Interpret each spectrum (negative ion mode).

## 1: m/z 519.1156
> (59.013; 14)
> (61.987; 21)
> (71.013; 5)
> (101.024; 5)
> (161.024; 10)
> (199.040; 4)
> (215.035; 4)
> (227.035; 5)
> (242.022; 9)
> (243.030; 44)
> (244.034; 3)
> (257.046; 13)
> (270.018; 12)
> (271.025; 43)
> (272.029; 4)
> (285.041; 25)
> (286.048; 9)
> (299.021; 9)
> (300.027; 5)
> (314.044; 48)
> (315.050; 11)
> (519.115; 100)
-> The ion is C24H23O13-. Likely class: Flavonoids. CE 27.5.

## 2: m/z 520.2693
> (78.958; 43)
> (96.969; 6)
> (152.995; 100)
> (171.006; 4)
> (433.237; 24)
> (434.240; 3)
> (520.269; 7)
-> Peaks explained: 433.237 C21H38O7P-, 152.995 C3H6O5P-. Ion C24H43NO9P-, likely [M-H]- of C24H44NO9P; structure open. CE 27.5.

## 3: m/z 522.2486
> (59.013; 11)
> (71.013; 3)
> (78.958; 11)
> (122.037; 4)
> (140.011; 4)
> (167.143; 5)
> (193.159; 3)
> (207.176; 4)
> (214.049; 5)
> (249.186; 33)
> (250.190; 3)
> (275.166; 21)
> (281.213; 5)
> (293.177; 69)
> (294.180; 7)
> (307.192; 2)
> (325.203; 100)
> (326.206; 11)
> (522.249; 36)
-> Ion C23H41NO10P-, likely [M-H]- of C23H42NO10P; structure open. CE 27.5.

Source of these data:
Species named by the depositors: Michelia maudiae
Acquired on: Q Exactive
Dataset: Reference metabolome of Michelia maudiae, several tissues, redundant spectra removed
